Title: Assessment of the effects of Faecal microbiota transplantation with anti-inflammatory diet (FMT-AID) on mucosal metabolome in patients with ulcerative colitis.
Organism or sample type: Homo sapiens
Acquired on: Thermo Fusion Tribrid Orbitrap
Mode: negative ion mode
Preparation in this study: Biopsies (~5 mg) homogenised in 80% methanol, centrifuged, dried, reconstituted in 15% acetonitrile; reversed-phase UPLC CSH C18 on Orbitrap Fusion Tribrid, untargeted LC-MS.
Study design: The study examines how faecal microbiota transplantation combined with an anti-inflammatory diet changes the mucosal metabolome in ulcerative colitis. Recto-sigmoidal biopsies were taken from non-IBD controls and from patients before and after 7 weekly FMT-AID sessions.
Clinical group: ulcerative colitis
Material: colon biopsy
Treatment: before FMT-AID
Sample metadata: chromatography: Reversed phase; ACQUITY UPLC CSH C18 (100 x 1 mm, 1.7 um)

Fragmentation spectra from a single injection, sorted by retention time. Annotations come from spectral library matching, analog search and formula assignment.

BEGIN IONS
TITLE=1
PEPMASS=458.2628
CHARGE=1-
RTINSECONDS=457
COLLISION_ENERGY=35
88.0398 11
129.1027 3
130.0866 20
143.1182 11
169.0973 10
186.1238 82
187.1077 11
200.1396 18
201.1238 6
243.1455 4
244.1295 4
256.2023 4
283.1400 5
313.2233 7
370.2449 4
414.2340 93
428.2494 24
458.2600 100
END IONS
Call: Likely formula C20H37N5O7 ([M-H]-, ion C20H36N5O7-).
Assigned peaks: 88.0398 C3H6NO2- | 130.0866 C6H12NO2- | 143.1182 C7H15N2O- | 169.0973 C8H13N2O2- | 186.1238 C8H16N3O2- | 187.1077 C8H15N2O3- | 200.1396 C9H18N3O2- | 201.1238 C9H17N2O3- | 244.1295 C10H18N3O4- | 256.2023 C13H26N3O2- | 283.1400 C12H19N4O4- (C8H17NO3 lost) | 313.2233 C15H29N4O3- (C5H7NO4 lost) | 414.2340 C18H32N5O6- (C2H4O lost) | 428.2494 C19H34N5O6- (CH2O lost) | 458.2600 precursor

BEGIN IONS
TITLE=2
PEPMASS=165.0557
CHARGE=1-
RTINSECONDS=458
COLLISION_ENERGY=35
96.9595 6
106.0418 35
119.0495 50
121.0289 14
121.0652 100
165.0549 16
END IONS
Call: [M-H]- of 3-(3-Hydroxyphenyl)propionic acid (C9H10O3); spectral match. O=C(O)CCc1cccc(O)c1.
Assigned peaks: 106.0418 C7H6O-• | 119.0495 C8H7O- (CH2O2 lost) | 121.0289 C7H5O2- (C2H4O lost) | 121.0652 C8H9O- (CO2 lost) | 165.0549 precursor

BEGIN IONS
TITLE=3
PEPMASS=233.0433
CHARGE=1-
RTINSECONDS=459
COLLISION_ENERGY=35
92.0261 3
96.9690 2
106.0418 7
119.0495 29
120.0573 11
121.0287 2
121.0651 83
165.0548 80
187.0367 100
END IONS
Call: Composition C10H10NaO5-; not identified further. This ion alone may not settle the call.
Assigned peaks: 119.0495 C8H7O- (C2H3NaO4 lost) | 120.0573 C8H8O-• | 121.0651 C8H9O- (C2HNaO4 lost) | 165.0548 C9H9O3- (CHNaO2 lost) | 187.0367 C9H8NaO3- (CH2O2 lost)

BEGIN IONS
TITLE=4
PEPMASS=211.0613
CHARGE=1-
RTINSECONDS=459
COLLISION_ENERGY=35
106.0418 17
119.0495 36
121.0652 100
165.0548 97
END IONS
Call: Composition C10H11O5-; not identified further. Likely class: Phenylpropanoic acids.
Assigned peaks: 106.0418 C7H6O-• | 119.0495 C8H7O- (C2H4O4 lost) | 121.0652 C8H9O- (C2H2O4 lost) | 165.0548 C9H9O3- (CH2O2 lost)

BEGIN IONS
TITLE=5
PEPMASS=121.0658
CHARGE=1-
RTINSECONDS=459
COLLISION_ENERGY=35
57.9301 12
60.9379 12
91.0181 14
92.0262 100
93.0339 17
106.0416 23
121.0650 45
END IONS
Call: Composition C8H9O-; not identified further. May be an in-source fragment.
Assigned peaks: 92.0262 C6H4O-• | 93.0339 C6H5O- (C2H4 lost) | 106.0416 C7H6O-• | 121.0650 precursor

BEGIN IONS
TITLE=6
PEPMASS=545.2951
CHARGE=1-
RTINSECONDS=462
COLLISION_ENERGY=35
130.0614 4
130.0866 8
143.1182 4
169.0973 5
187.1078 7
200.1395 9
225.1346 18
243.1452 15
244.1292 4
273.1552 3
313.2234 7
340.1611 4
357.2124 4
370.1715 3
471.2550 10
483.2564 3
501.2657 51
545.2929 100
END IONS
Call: Composition C23H41N6O9-; not identified further.
Assigned peaks: 130.0614 C4H8N3O2- | 130.0866 C6H12NO2- | 143.1182 C7H15N2O- | 169.0973 C8H13N2O2- | 187.1078 C8H15N2O3- | 200.1395 C9H18N3O2- | 225.1346 C10H17N4O2- | 243.1452 C10H19N4O3- | 244.1292 C10H18N3O4- | 273.1552 C11H21N4O4- | 313.2234 C15H29N4O3- | 340.1611 C14H22N5O5- | 357.2124 C16H29N4O5- (C7H12N2O4 lost) | 370.1715 C15H24N5O6- (C8H17NO3 lost) | 471.2550 C20H35N6O7- (C3H6O2 lost) | 501.2657 C21H37N6O8- (C2H4O lost) | 545.2929 precursor

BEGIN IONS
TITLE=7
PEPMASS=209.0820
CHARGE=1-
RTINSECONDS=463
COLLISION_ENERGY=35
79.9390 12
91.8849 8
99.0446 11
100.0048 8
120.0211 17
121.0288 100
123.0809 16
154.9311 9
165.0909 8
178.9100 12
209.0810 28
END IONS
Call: Likely formula C11H14O4 ([M-H]-, ion C11H13O4-).
Assigned peaks: 99.0446 C5H7O2- (C6H6O2 lost) | 120.0211 C7H4O2-• | 121.0288 C7H5O2- (C4H8O2 lost) | 123.0809 C8H11O- (C3H2O3 lost) | 165.0909 C10H13O2- (CO2 lost) | 209.0810 precursor

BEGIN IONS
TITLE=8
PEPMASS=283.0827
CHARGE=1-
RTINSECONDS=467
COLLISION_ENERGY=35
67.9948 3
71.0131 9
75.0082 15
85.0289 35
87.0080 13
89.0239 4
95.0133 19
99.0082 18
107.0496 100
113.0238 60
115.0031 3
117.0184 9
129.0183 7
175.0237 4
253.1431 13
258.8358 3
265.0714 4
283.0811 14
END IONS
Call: P-cresol glucuronide, C13H16O7, [M-H]-, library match (level 2). SMILES O1C(Oc2ccc(C)cc2)C(O)C(O)C(O)C1C(=O)O No standard was run, so an isomer is possible.
Assigned peaks: 71.0131 C3H3O2- | 75.0082 C2H3O3- | 85.0289 C4H5O2- (C9H10O5 lost) | 87.0080 C3H3O3- (C10H12O4 lost) | 89.0239 C3H5O3- (C10H10O4 lost) | 95.0133 C5H3O2- (C8H12O5 lost) | 99.0082 C4H3O3- (C9H12O4 lost) | 107.0496 C7H7O- (C6H8O6 lost) | 113.0238 C5H5O3- (C8H10O4 lost) | 115.0031 C4H3O4- (C9H12O3 lost) | 117.0184 C4H5O4- (C9H10O3 lost) | 129.0183 C5H5O4- (C8H10O3 lost) | 175.0237 C6H7O6- (C7H8O lost) | 283.0811 precursor

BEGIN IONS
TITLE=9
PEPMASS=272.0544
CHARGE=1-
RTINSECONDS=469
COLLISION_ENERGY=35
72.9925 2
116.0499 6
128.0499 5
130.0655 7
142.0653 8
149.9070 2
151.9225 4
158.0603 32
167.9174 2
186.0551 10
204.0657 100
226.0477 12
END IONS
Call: Composition C12H11NNaO5-; not identified further. Likely class: Indoles and derivatives. This ion alone may not settle the call.
Assigned peaks: 116.0499 C8H6N- (C4H5NaO5 lost) | 128.0499 C9H6N- (C3H5NaO5 lost) | 130.0655 C9H8N- (C3H3NaO5 lost) | 142.0653 C10H8N- (C2H3NaO5 lost) | 158.0603 C10H8NO- (C2H3NaO4 lost) | 186.0551 C11H8NO2- (CH3NaO3 lost) | 204.0657 C11H10NO3- (CHNaO2 lost) | 226.0477 C11H9NNaO3- (CH2O2 lost)

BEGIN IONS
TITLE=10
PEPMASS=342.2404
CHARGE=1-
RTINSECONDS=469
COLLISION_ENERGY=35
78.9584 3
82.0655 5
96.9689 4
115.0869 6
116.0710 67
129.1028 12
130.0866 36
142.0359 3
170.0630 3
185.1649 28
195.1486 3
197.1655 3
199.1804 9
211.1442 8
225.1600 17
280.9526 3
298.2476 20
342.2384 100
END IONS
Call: Likely formula C17H33N3O4 ([M-H]-, ion C17H32N3O4-).
Assigned peaks: 82.0655 C5H8N- | 115.0869 C5H11N2O- | 116.0710 C5H10NO2- | 129.1028 C6H13N2O- | 130.0866 C6H12NO2- | 185.1649 C10H21N2O- (C7H11NO3 lost) | 195.1486 C11H19N2O- (C6H13NO3 lost) | 197.1655 C11H21N2O- (C6H11NO3 lost) | 199.1804 C11H23N2O- (C6H9NO3 lost) | 211.1442 C11H19N2O2- (C6H13NO2 lost) | 225.1600 C12H21N2O2- (C5H11NO2 lost) | 298.2476 C16H32N3O2- (CO2 lost) | 342.2384 precursor

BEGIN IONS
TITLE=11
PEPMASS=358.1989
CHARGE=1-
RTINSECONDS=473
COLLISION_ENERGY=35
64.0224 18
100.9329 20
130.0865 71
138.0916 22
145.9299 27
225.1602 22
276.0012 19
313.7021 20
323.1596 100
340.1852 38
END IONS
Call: Likely formula C16H29N3O6 ([M-H]-, ion C16H28N3O6-).
Assigned peaks: 130.0865 C6H12NO2- | 138.0916 C8H12NO- | 225.1602 C12H21N2O2- (C4H7NO4 lost) | 323.1596 C16H23N2O5- (H2O + NH3 lost) | 340.1852 C16H26N3O5- (H2O lost)
Structure candidates for C16H29N3O6 [M-H]-, most likely first: Asp-Ile-Leu, CCC(C)C(NC(=O)C(N)CC(=O)O)C(=O)NC(CC(C)C)C(=O)O, p=17% | Asp-Ile-Ile, CCC(C)C(NC(=O)C(NC(=O)C(N)CC(=O)O)C(C)CC)C(=O)O, p=11% | Asp-Leu-Leu, CC(C)CC(NC(=O)C(CC(C)C)NC(=O)C(N)CC(=O)O)C(=O)O, p=8% | Asp-Leu-Ile, CCC(C)C(NC(=O)C(CC(C)C)NC(=O)C(N)CC(=O)O)C(=O)O, p=7% | Glu-Val-Leu, CC(C)CC(NC(=O)C(NC(=O)C(N)CCC(=O)O)C(C)C)C(=O)O, p=5% | none of these, p=52%

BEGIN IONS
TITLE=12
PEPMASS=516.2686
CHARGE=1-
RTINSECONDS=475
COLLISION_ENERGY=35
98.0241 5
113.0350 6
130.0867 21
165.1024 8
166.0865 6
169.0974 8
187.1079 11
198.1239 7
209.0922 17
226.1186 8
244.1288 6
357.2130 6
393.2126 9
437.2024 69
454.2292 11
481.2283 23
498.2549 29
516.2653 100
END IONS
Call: Likely formula C22H39N5O9 ([M-H]-, ion C22H38N5O9-).
Assigned peaks: 98.0241 C4H4NO2- | 113.0350 C4H5N2O2- | 130.0867 C6H12NO2- | 165.1024 C9H13N2O- | 166.0865 C9H12NO2- | 169.0974 C8H13N2O2- | 187.1079 C8H15N2O3- | 198.1239 C9H16N3O2- | 209.0922 C10H13N2O3- | 226.1186 C10H16N3O3- | 244.1288 C10H18N3O4- | 357.2130 C16H29N4O5- (C6H9NO4 lost) | 393.2126 C19H29N4O5- (C3H9NO4 lost) | 437.2024 C20H29N4O7- (C2H9NO2 lost) | 454.2292 C20H32N5O7- (C2H6O2 lost) | 481.2283 C22H33N4O8- (H2O + NH3 lost) | 498.2549 C22H36N5O8- (H2O lost) | 516.2653 precursor
